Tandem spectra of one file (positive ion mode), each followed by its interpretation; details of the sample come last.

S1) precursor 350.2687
# above 50% of base peak
165.127 [C11H17O+]	350.268 [C21H36NO3+ precursor]
# 10-50%
109.065 [C7H9O+]	191.143 [C13H19O+]	289.217 [C19H29O2+ loss of C2H7NO]
# below 10%
81.070 [C6H9+]	93.069 [C7H9+]	95.085 [C7H11+]	121.064 [C8H9O+]	131.085 [C10H11+]	135.080 [C9H11O+]	163.111 [C11H15O+]	228.159 [C12H22NO3+]	252.196 [C15H26NO2+ loss of C6H10O]
Assignment: Composition C21H36NO3+; not identified further. Elutes at 10.7 min.

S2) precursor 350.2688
# above 50% of base peak
165.127 [C11H17O+]	350.268 [C21H36NO3+ precursor]
# 10-50%
109.064 [C7H9O+]	191.143 [C13H19O+]	289.216 [C19H29O2+ loss of C2H7NO]
# below 10%
81.069 [C6H9+]	93.069 [C7H9+]	121.064 [C8H9O+]	131.085 [C10H11+]	135.080 [C9H11O+]	145.102 [C11H13+]	163.112 [C11H15O+]	252.195 [C15H26NO2+ loss of C6H10O]	332.258 [C21H34NO2+ loss of H2O]
Assignment: Composition C21H36NO3+; not identified further. Elutes at 10.7 min.

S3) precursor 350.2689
# above 50% of base peak
165.127 [C11H17O+]	350.269 [C21H36NO3+ precursor]
# 10-50%
109.065 [C7H9O+]	191.143 [C13H19O+]	289.216 [C19H29O2+ loss of C2H7NO]
# below 10%
81.070 [C6H9+]	93.070 [C7H9+]	95.085 [C7H11+]	119.086 [C9H11+]	131.086 [C10H11+]	145.101 [C11H13+]	166.130	252.195 [C15H26NO2+ loss of C6H10O]	332.258 [C21H34NO2+ loss of H2O]
Assignment: Composition C21H36NO3+; not identified further. Elutes at 10.8 min.

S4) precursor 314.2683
# above 50% of base peak
254.247 [C16H32NO+ loss of C2H4O2]	314.268 [C18H36NO3+ precursor]
# 10-50%
95.085 [C7H11+]
# below 10%
67.053	74.060 [C3H8NO+]	100.076 [C5H10NO+]	137.023
Assignment: Composition C18H36NO3+; not identified further. Elutes at 10.8 min.

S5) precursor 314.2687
# above 50% of base peak
254.247 [C16H32NO+ loss of C2H4O2]	314.269 [C18H36NO3+ precursor]
# 10-50%
74.059 [C3H8NO+]	95.085 [C7H11+]
# below 10%
97.101	100.076 [C5H10NO+]	109.101 [C8H13+]	167.060
Assignment: Composition C18H36NO3+; not identified further. Elutes at 10.8 min.

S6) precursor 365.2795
# above 50% of base peak
220.170 [C14H22NO+]	365.279 [C21H37N2O3+ precursor]
# 10-50%
94.065 [C6H8N+]	110.071	263.212 [C16H27N2O+]	281.222 [C16H29N2O2+ loss of C5H8O]	347.269 [C21H35N2O2+ loss of H2O]
# below 10%
122.097 [C8H12N+]
Assignment: Best ion formula, uncertain: C21H37N2O3+. Elutes at 11.0 min.
Chance of each structure for C21H36N2O3 [M+H]+: 0.28 CCC12CN(C(=O)CC(C)C)CC(CC)(CN(C(=O)CC(C)C)C1)C2=O; 0.72 none of these

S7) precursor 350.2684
# above 50% of base peak
165.127 [C11H17O+]	350.269 [C21H36NO3+ precursor]
# 10-50%
109.065 [C7H9O+]	191.143 [C13H19O+]	289.217
# below 10%
81.070 [C6H9+]	93.070 [C7H9+]	95.086 [C7H11+]	107.085 [C8H11+]	121.065 [C8H9O+]	131.086 [C10H11+]	163.112 [C11H15O+]	252.196 [C15H26NO2+ loss of C6H10O]	332.259 [C21H34NO2+ loss of H2O]
Assignment: Composition C21H36NO3+; not identified further. Elutes at 11.0 min.

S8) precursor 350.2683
# above 50% of base peak
165.127 [C11H17O+]	350.269 [C21H36NO3+ precursor]
# 10-50%
109.064 [C7H9O+]	191.143 [C13H19O+]	289.216 [C19H29O2+ loss of C2H7NO]
# below 10%
81.070 [C6H9+]	93.070 [C7H9+]	95.085 [C7H11+]	121.064 [C8H9O+]	131.085 [C10H11+]	135.080 [C9H11O+]	163.111 [C11H15O+]	252.195 [C15H26NO2+ loss of C6H10O]	332.258 [C21H34NO2+ loss of H2O]
Assignment: Composition C21H36NO3+; not identified further. Elutes at 11.0 min.

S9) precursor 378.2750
# above 50% of base peak
110.071 [C5H8N3+]	378.275 [C21H36N3O3+ precursor]
# 10-50%
156.076 [C6H10N3O2+]
# below 10%
83.061 [C4H7N2+]
Assignment: Likely formula C21H35N3O3 ([M+H]+, ion C21H36N3O3+). Likely class: Carboxylic acids and derivatives. Elutes at 11.0 min.

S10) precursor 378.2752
# above 50% of base peak
110.071 [C5H8N3+]	378.274 [C21H36N3O3+ precursor]
# 10-50%
156.076 [C6H10N3O2+]
# below 10%
83.060 [C4H7N2+]
Assignment: Likely formula C21H35N3O3 ([M+H]+, ion C21H36N3O3+). Elutes at 11.1 min.

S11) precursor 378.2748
# above 50% of base peak
110.071 [C5H8N3+]
# 10-50%
156.076 [C6H10N3O2+]	378.274 [C21H36N3O3+ precursor]
# below 10%
83.060 [C4H7N2+]
Assignment: Likely formula C21H35N3O3 ([M+H]+, ion C21H36N3O3+). Likely class: Carboxylic acids and derivatives. Elutes at 11.3 min.

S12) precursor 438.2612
# above 50% of base peak
268.263 [C17H34NO+]	297.242 [C18H33O3+]
# 10-50%
438.261 [C20H41NO7P+ precursor]
# below 10%
83.085 [C6H11+]	98.983	121.101 [C9H13+]	216.063 [C5H15NO6P+]
Assignment: [M+H]+ of LPE 15:1, C20H40NO7P (rule-based lipid annotation). Elutes at 11.3 min.

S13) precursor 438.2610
# above 50% of base peak
297.242 [C18H33O3+]
# 10-50%
266.248 [C17H32NO+]	268.263 [C17H34NO+]	420.250 [C20H39NO6P+ loss of H2O]	438.261 [C20H41NO7P+ precursor]
# below 10%
83.085 [C6H11+]	95.085	98.984 [H4O4P+]	121.100 [C9H13+]
Assignment: Lipid: LPE 15:1 (C20H40NO7P, [M+H]+). Elutes at 11.3 min.

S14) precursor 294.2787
# above 50% of base peak
294.279 [C19H36NO+ precursor]
# 10-50%
98.060 [C5H8NO+]
# below 10%
69.069 [C5H9+]	81.069 [C6H9+]	83.085 [C6H11+]	95.085 [C7H11+]	112.076 [C6H10NO+]	140.107 [C8H14NO+]	192.138
Assignment: Composition C19H36NO+; not identified further. Elutes at 11.5 min.

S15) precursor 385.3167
# above 50% of base peak
385.316 [C20H41N4O3+ precursor]
# 10-50%
70.065 [C4H8N+]	112.087 [C5H10N3+]	116.070 [C5H10NO2+]	158.092 [C6H12N3O2+]	175.119 [C6H15N4O2+]
# below 10%
72.081 [C4H10N+]	85.100 [C6H13+]	95.085 [C7H11+]
Assignment: Likely formula C20H40N4O3 ([M+H]+, ion C20H41N4O3+). Elutes at 11.6 min.
Chance of each structure for C20H40N4O3 [M+H]+: 0.11 C14:0 N-Acyl Arginine, CCCCCCCCCCCCCC(=O)NC(CCCN=C(N)N)C(=O)O; 0.89 none of these

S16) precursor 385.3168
# above 50% of base peak
385.317 [C20H41N4O3+ precursor]
# 10-50%
70.065 [C4H8N+]	112.086 [C5H10N3+]	116.070 [C5H10NO2+]	158.092 [C6H12N3O2+]
# below 10%
85.101 [C6H13+]	95.085 [C7H11+]	130.097 [C5H12N3O+]	326.269 [C19H36NO3+ loss of CH5N3]
Assignment: Likely formula C20H40N4O3 ([M+H]+, ion C20H41N4O3+). Elutes at 11.6 min.
Chance of each structure for C20H40N4O3 [M+H]+: 0.11 C14:0 N-Acyl Arginine, CCCCCCCCCCCCCC(=O)NC(CCCN=C(N)N)C(=O)O; 0.89 none of these

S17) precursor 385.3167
# above 50% of base peak
385.316 [C20H41N4O3+ precursor]
# 10-50%
70.064 [C4H8N+]	112.087 [C5H10N3+]	116.070 [C5H10NO2+]	158.092 [C6H12N3O2+]
# below 10%
72.081 [C4H10N+]	84.081 [C5H10N+]	95.086 [C7H11+]	326.270 [C19H36NO3+ loss of CH5N3]
Assignment: Likely formula C20H40N4O3 ([M+H]+, ion C20H41N4O3+). Likely class: Carboxylic acids and derivatives. Elutes at 11.7 min.
Chance of each structure for C20H40N4O3 [M+H]+: 0.11 C14:0 N-Acyl Arginine, CCCCCCCCCCCCCC(=O)NC(CCCN=C(N)N)C(=O)O; 0.89 none of these

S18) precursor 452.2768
# above 50% of base peak
282.279 [C18H36NO+]
# 10-50%
311.258 [C19H35O3+]	452.277 [C21H43NO7P+ precursor]
# below 10%
83.085	95.085	98.984	121.101	155.010	216.063	280.264 [C18H34NO+]	434.267 [C21H41NO6P+ loss of H2O]
Assignment: Lipid: LPE 16:1 (C21H42NO7P, [M+H]+). Double-bond position and branching are not determined. Elutes at 11.8 min.

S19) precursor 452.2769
# above 50% of base peak
282.279 [C18H36NO+]	311.258 [C19H35O3+]
# 10-50%
280.263 [C18H34NO+]	434.267 [C21H41NO6P+ loss of H2O]	452.277 [C21H43NO7P+ precursor]
# below 10%
83.086 [C6H11+]	95.085 [C7H11+]	98.984 [H4O4P+]	109.100	121.101	135.117	155.010	216.064 [C5H15NO6P+]	391.224 [C19H36O6P+ loss of C2H7NO]
Assignment: [M+H]+ of LPE 16:1, C21H42NO7P (rule-based lipid annotation). Elutes at 11.8 min.

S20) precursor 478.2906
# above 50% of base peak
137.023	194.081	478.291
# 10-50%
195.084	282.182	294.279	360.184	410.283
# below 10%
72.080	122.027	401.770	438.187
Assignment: No confident match or formula. Elutes at 11.8 min.

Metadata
Species: Alteromonas
Acquired on: impact II
Sample metadata: extract: Lyophilized; strain: Cnat-2-8; medium: agar
Data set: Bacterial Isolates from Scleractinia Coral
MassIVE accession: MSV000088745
